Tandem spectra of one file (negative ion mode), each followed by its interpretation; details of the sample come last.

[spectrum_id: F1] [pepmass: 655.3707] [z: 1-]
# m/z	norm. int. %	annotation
135.0445	3	C8H7O2-
136.0522	33	C8H8O2-•
149.0600	8	C9H9O2-
150.0678	4	C9H10O2-•
162.0678	3	C10H10O2-•
164.0834	4	C10H12O2-•
165.0915	15	C10H13O2-
209.1179	7	C12H17O3-
227.1284	4	C12H19O4-
327.2187	6	C18H31O5-
432.2871	3
447.3119	12	C27H43O5-
475.3040	4
492.3015	3
493.3160	24	C28H45O7-
494.3215	4
637.3242	3
655.3702	100	precursor
Call: Ion C34H55O12-, likely [M-H]- of C34H56O12; structure open. Collision energy 27.5.

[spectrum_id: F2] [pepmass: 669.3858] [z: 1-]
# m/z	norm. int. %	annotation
59.0125	5
61.9870	5
149.0595	5
150.0677	44	C9H10O2-•
163.0757	12	C10H11O2-
164.0832	6
179.1070	18	C11H15O2-
191.0708	3	C11H11O3-
209.1187	7	C12H17O3-
225.0586	4
225.1133	3	C12H17O4-
327.2182	11	C18H31O5-
446.3032	5	C27H42O5-•
461.3270	9	C28H45O5-
506.3258	6	C29H46O7-•
507.3337	30	C29H47O7-
508.3354	5
669.3871	100	precursor
Call: Composition C35H57O12-; not identified further. Collision energy 27.5.

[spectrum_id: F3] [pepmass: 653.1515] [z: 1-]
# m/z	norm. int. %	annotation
135.0443	100	C8H7O2-
173.0447	14	C7H9O5-
179.0343	77	C9H7O4-
191.0555	53	C7H11O6-
209.0602	15	C14H9O2-
211.0759	22	C14H11O2-
227.0709	15	C14H11O3-
239.0713	35	C15H11O3-
255.0660	19	C15H11O4-
255.1024	27	C16H15O3-
273.0771	15	C15H13O5-
299.0558	34	C16H11O6-
317.0668	36	C16H13O7-
341.1035	19	C19H17O6-
353.0881	25	C16H17O9-
473.1085	61	C23H21O11-
491.1196	46	C23H23O12-
653.1507	16	precursor
Call: Ion C32H29O15-, likely [M-H]- of C32H30O15; structure open. Collision energy 27.5.

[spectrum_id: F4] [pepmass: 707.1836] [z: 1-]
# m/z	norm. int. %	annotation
85.0283	8
87.0076	3
93.0334	6
127.0391	2
161.0233	3
173.0448	4	C7H9O5-
191.0556	100	C7H11O6-
192.0590	4
242.0587	2
243.0661	4
353.0879	10	C16H17O9-
707.1835	28	precursor
Call: Composition C32H35O18-; not identified further. Class: Organooxygen compounds. Collision energy 27.5.
Structure candidates for C16H18O9 [2M-H]-, most likely first: Chlorogenic Acid, O=C(C=Cc1ccc(O)c(O)c1)OC1CC(O)(C(=O)O)CC(O)C1O 0.30; not listed 0.70

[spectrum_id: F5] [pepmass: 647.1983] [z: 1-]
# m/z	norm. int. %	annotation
59.0124	21
89.0231	21
93.0334	26
119.0492	86
145.0285	100	C9H5O2-
147.0443	26	C9H7O2-
161.0597	42
163.0393	69	C9H7O3-
191.0558	26	C7H11O6-
205.0503	39	C11H9O4-
265.0717	37	C13H13O6-
299.0196	22
319.0826	56	C16H15O7-
337.0923	66	C16H17O8-
379.1036	48	C18H19O9-
409.1136	24	C19H21O10-
439.1242	46	C20H23O11-
647.1982	67	precursor
Call: Ion C31H35O15-, likely [M-H]- of C31H36O15; structure open. Collision energy 27.5.

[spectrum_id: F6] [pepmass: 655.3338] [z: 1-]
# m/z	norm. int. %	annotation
59.0125	2
71.0126	2
83.0490	4
163.1121	4
209.1177	100	C12H17O3-
210.1210	6
211.1333	2
227.1284	6	C12H19O4-
253.0926	5	C9H17O8-
401.2335	2
637.3221	5	C33H49O12- loss of H2O
655.3373	2	precursor
Call: Composition C33H51O13-; not identified further. Collision energy 27.5.

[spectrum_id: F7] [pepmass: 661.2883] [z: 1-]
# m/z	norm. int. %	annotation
94.0286	30
120.0809	21	C8H10N-
136.0758	100
138.0550	17	C5H6N4O-•
197.1178	26	C11H17O3-
209.1178	28	C12H17O3-
223.0875	8	C14H11N2O-
237.1021	8
279.1139	27	C17H15N2O2-
428.1990	11	C26H26N3O3-
472.1866	13	C27H26N3O5-
473.1938	15	C24H29N2O8-
504.2130	18	C28H30N3O6-
569.2404	8	C32H33N4O6- loss of C3H8O3
611.2499	18	C34H35N4O7- loss of CH6O2
629.2618	90	C34H37N4O8- loss of CH4O
630.2655	19
661.2844	21	precursor
Call: Ion C35H41N4O9-, likely [M-H]- of C35H42N4O9; structure open. Class: Tetrapyrroles and derivatives. Collision energy 27.5.
Structure candidates for C35H42N4O9 [M-H]-, most likely first: CCc1c(Cc2[nH]c3c(c2C)C(=O)C(C(=O)OC)C3c2[nH]c(CC3NC(=O)C(C(O)CO)=C3C)c(C)c2CCC(=O)O)[nH]c(C=O)c1C (in silico) 0.18; not listed 0.82

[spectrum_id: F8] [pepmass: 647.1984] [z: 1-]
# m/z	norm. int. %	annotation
93.0334	20
119.0492	77
133.0651	21	C9H9O-
145.0287	83	C9H5O2-
147.0442	13	C9H7O2-
161.0600	56	C10H9O2-
163.0393	75	C9H7O3-
177.0549	20	C10H9O3-
205.0502	52	C11H9O4-
235.0611	21	C12H11O5-
265.0717	50	C13H13O6-
337.0930	39	C16H17O8-
379.1037	52	C18H19O9-
409.1148	14	C19H21O10-
439.1247	100	C20H23O11-
473.1449	16	C24H25O10-
499.1460	26	C22H27O13-
647.1988	88	precursor
Call: Ion C31H35O15-, likely [M-H]- of C31H36O15; structure open. Collision energy 27.5.

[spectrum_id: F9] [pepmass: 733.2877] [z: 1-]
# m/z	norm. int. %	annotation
121.0285	13
122.0365	16	C7H6O2-•
149.0236	41	C8H5O3-
150.0315	100	C8H6O3-•
164.0473	11	C9H8O3-•
165.0550	95	C9H9O3-
195.0658	52	C10H11O4-
223.0976	10	C12H15O4-
477.1919	15	C28H29O7-
489.1935	18	C29H29O7-
507.2026	11	C29H31O8-
519.2026	22	C30H31O8-
625.2449	35	C37H37O9-
637.2459	29	C38H37O9- loss of C2H8O4
655.2552	24	C38H39O10- loss of C2H6O3
667.2551	32	C39H39O10- loss of CH6O3
685.2665	43	C39H41O11- loss of CH4O2
703.2764	12	C39H43O12- loss of CH2O
Call: Ion C40H45O13-, likely [M-H]- of C40H46O13; structure open. Collision energy 27.5.

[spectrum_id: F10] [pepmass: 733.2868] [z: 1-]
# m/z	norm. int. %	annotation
150.0314	100	C8H6O3-•
163.0395	41	C9H7O3-
164.0471	45	C9H8O3-•
165.0549	88	C9H9O3-
207.0654	57	C11H11O4-
295.0622	44	C17H11O5-
298.0844	39	C17H14O5-•
310.0855	38	C18H14O5-•
313.1081	58	C18H17O5-
325.1075	78	C19H17O5-
326.1158	50	C19H18O5-•
329.1390	79	C19H21O5-
343.1196	44	C19H19O6-
373.1286	47	C20H21O7-
519.2020	46	C30H31O8-
655.2562	39	C38H39O10- loss of C2H6O3
667.2556	77	C39H39O10- loss of CH6O3
673.2650	42	C38H41O11- loss of C2H4O2
Call: Composition C40H45O13-; not identified further. Collision energy 27.5.

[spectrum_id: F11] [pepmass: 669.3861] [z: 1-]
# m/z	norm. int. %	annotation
59.0125	4
61.9870	4
149.0600	4	C9H9O2-
150.0678	30	C9H10O2-•
163.0759	14	C10H11O2-
164.0832	4
177.0917	4	C11H13O2-
179.1068	9	C11H15O2-
209.1177	10	C12H17O3-
225.1137	4	C12H17O4-
327.2191	5
446.3051	4	C27H42O5-•
461.3269	5	C28H45O5-
488.3158	5	C29H44O6-•
506.3237	9	C29H46O7-•
507.3360	24
508.3373	5
669.3868	100	precursor
Call: Composition C35H57O12-; not identified further. Collision energy 27.5.

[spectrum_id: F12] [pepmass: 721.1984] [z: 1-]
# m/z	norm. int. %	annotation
71.0126	2
85.0284	10
87.0076	4
93.0333	13
111.0440	3
134.0363	15
135.0437	3
173.0450	11	C7H9O5-
191.0555	100	C7H11O6-
192.0586	5
193.0499	18	C10H9O4-
242.0577	5
257.0817	4	C15H13O4-
285.1117	5
353.0876	3
367.1042	9	C17H19O9-
547.1454	4
721.1987	36	precursor
Call: Ion C33H37O18-, likely [M-H]- of C33H38O18; structure open. Class: Organooxygen compounds. Collision energy 27.5.

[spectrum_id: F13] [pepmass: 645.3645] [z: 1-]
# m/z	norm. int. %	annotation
59.0124	2
111.0804	4
327.2321	4
369.2443	3
421.3106	2	C29H41O2-
439.3217	56	C29H43O3-
440.3254	10
465.2995	3	C30H41O4-
483.3116	100	C30H43O5-
484.3152	18
525.3218	3	C32H45O6-
645.3659	9	precursor
Call: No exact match. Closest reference: Ilexsaponin A1, CC1CCC2(C(=O)OC3OC(CO)C(O)C(O)C3O)CCC3(C)C(=CCC4C5(C)CCC(O)C(C)(C(=O)O)C5CCC43C)C2C1(C)O ([M-H]- 663.3750), shifted by -18.0106 (-H2O). Ion formula C36H53O10-. The scaffold is a hypothesis. Collision energy 27.5.

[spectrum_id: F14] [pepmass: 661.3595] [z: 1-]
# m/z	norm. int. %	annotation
59.0126	33
61.9869	14
71.0125	36
89.0232	44
101.0232	15
113.0233	12
119.0337	7
131.0336	7
179.0553	14	C6H11O6-
379.2644	25	C26H35O2-
423.2539	100	C27H35O4-
424.2564	17
463.3447	8	C28H47O5-
481.2961	10	C30H41O5-
499.3082	22	C30H43O6-
500.3065	5
563.2996	5	C34H43O7- loss of C2H10O4
577.2714	7
Call: Composition C36H53O11-; not identified further. Collision energy 27.5.

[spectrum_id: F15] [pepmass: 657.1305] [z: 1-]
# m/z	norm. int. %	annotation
125.0233	14
139.0027	13
151.0029	31
178.9978	62
191.0554	65	C7H11O6-
193.0135	12	C9H5O5-
203.0346	15	C11H7O4-
231.0292	17	C12H7O5-
259.0241	19	C13H7O6-
287.0194	51
303.0154	29
312.9991	18
315.0155	18
316.0204	19
331.0098	100
348.0110	14	C15H8O10-•
639.1208	33	C27H27O18- loss of H2O
657.1317	42	precursor
Call: Ion C27H29O19-, likely [M-H]- of C27H30O19; structure open. Collision energy 27.5.

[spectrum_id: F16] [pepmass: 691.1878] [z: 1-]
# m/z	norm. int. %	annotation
85.0282	8
87.0075	4
93.0333	15
109.0283	2
111.0441	3
127.0390	2
135.0445	4	C8H7O2-
161.0232	2
173.0447	9	C7H9O5-
179.0339	2
191.0553	100	C7H11O6-
192.0587	4
227.0709	3
255.1026	7	C16H15O3-
353.0878	4
517.1375	4
691.1873	45	precursor
Call: Ion C32H35O17-, likely [M-H]- of C32H36O17; structure open. Collision energy 27.5.

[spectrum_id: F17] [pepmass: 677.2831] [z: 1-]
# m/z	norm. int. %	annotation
94.0287	41
120.0809	30
122.0602	41	C5H6N4-•
138.0552	19	C7H8NO2-
152.0709	86	C8H10NO2-
237.1031	15	C15H13N2O-
279.1137	32	C17H15N2O2-
488.1827	15	C27H26N3O6-
489.1896	14	C24H29N2O9-
520.2084	22	C28H30N3O7-
541.2463	13
585.2358	30	C32H33N4O7- loss of C3H8O3
617.2618	29	C33H37N4O8- loss of C2H4O2
627.2460	28	C34H35N4O8- loss of CH6O2
645.2565	100	C34H37N4O9- loss of CH4O
646.2606	19
659.2742	14	C35H39N4O9- loss of H2O
677.2813	27	precursor
Call: Composition C35H41N4O10-; not identified further. Collision energy 27.5.

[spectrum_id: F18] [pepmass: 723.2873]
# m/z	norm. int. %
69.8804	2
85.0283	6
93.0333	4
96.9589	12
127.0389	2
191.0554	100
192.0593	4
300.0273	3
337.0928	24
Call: Unassigned. Collision energy 27.5.

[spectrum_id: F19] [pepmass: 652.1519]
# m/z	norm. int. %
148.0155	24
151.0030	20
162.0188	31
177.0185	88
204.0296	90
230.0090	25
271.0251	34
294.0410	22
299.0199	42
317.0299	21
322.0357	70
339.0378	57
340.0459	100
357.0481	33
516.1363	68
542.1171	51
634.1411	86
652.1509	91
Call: Unknown. Collision energy 27.5.

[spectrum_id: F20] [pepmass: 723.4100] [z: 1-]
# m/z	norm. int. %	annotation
78.9578	38
83.0489	8
152.9951	48	C3H6O5P-
163.1121	5	C11H15O-
171.0055	5	C3H8O6P-
209.1180	100	C12H17O3-
210.1219	5
227.0331	4
227.1288	10	C12H19O4-
253.2175	19	C16H29O2-
277.2177	3
363.1221	3
437.1615	3
455.1702	9	C18H32O11P-
487.1955	80	C19H36O12P-
488.1995	7
691.3811	7	C34H60O12P- loss of CH4O
723.4095	56	precursor
Call: Ion C35H64O13P-, likely [M-H]- of C35H65O13P; structure open. Class: Glycerophospholipids. Collision energy 27.5.

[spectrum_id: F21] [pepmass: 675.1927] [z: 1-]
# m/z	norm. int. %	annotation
85.0282	6
93.0333	3
127.0391	2
191.0554	100	C7H11O6-
192.0587	3
337.0928	40	C16H17O8-
338.0958	2
Call: Composition C32H35O16-; not identified further. Collision energy 27.5.

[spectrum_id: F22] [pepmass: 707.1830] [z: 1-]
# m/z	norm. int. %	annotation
191.0554	100	C7H11O6-
192.0588	4
353.0877	19	C16H17O9-
354.0910	2
Call: Composition C32H35O18-; not identified further. Collision energy 27.5.
Structure candidates for C16H18O9 [2M-H]-, most likely first: Chlorogenic Acid, O=C(C=Cc1ccc(O)c(O)c1)OC1CC(O)(C(=O)O)CC(O)C1O 0.30; not listed 0.70

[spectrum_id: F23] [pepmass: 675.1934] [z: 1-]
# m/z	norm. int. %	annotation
67.0176	2
85.0283	4
87.0076	4
93.0334	16
111.0442	4
119.0492	3
163.0390	6
173.0449	6	C7H9O5-
191.0555	100	C7H11O6-
192.0587	4
337.0930	19	C16H17O8-
675.1945	6	precursor
Call: Composition C32H35O16-; not identified further. Collision energy 27.5.

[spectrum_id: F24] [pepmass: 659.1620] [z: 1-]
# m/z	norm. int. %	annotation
85.0283	7
93.0334	2
127.0389	2
191.0554	100	C7H11O6-
192.0589	4
305.0660	2
353.0878	9	C16H17O9-
Call: Ion C31H31O16-, likely [M-H]- of C31H32O16; structure open. Class: Organooxygen compounds. Collision energy 27.5.

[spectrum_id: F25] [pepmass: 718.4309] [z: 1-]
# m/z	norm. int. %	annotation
69.8962	4
78.9579	21
83.0490	7
140.0112	7	C2H7NO4P-
163.1121	6	C11H15O-
165.1280	5	C11H17O-
191.1083	2
196.0376	2
209.1180	100	C12H17O3-
210.1216	6
227.1287	26	C12H19O4-
277.2186	2
279.2332	57	C18H31O2-
280.2374	4
476.2777	5	C23H43NO7P-
686.4031	17	C35H61NO10P- loss of CH4O
687.4085	4
718.4310	43	precursor
Call: Ion C36H65NO11P-, likely [M-H]- of C36H66NO11P; structure open. Class: Glycerophospholipids. Collision energy 27.5.
Structure candidates for C36H66NO11P [M-H]-, most likely first: CCCCCCCCC=CCCCCCCCC(=O)OCC(COP(=O)(O)OCCN)OC(=O)CCCCCCCC(O)C=CC(=O)OC (in silico) 0.15; not listed 0.85

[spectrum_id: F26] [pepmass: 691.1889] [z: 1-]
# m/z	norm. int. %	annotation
85.0283	7
87.0075	3
93.0334	11
96.9588	2
109.0286	2
125.0237	3
135.0442	3
161.0236	3
173.0448	7	C7H9O5-
177.0183	3
191.0556	100	C7H11O6-
192.0587	4
227.0709	4	C14H11O3-
255.1026	5	C16H15O3-
337.0916	2
353.0874	2
407.0744	2
691.1881	32	precursor
Call: Ion C32H35O17-, likely [M-H]- of C32H36O17; structure open. Class: Organooxygen compounds. Collision energy 27.5.

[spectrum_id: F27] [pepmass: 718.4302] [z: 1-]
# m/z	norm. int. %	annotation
61.9871	33
78.9578	14
83.0490	2
140.0110	7	C2H7NO4P-
196.0372	2
209.1177	25	C12H17O3-
227.1286	6	C12H19O4-
277.2174	4
279.2329	100	C18H31O2-
280.2362	10
406.1646	2
456.1982	3
686.4029	10	C35H61NO10P- loss of CH4O
718.4302	28	precursor
Call: Composition C36H65NO11P-; not identified further. Class: Glycerophospholipids. Collision energy 27.5.

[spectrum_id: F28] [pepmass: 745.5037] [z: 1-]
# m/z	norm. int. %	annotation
59.0125	3
61.9871	4
78.9578	47
89.0234	3
96.9688	3
152.9951	49	C3H6O5P-
171.0056	6	C3H8O6P-
227.0329	6	C6H12O7P-
253.2174	30	C16H29O2-
255.2327	25	C16H31O2-
279.2330	37	C18H31O2-
280.2368	8
281.2489	100	C18H33O2-
282.2517	8
508.2760	5
509.2885	93	C24H46O9P-
510.2920	10
745.5037	51	precursor
Call: Lipid: PG 34:2 (C40H75O10P, [M-H]-). Collision energy 27.5.

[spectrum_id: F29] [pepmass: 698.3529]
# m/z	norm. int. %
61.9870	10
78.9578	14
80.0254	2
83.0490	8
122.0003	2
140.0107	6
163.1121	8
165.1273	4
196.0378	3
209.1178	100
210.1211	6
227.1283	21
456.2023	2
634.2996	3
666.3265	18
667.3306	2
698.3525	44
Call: Unknown. Collision energy 27.5.

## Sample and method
Source given for the study: Kadsura longipedunculata
Acquired on: Q Exactive
Project: Reference metabolome of Kadsura longipedunculata, several tissues, redundant spectra removed
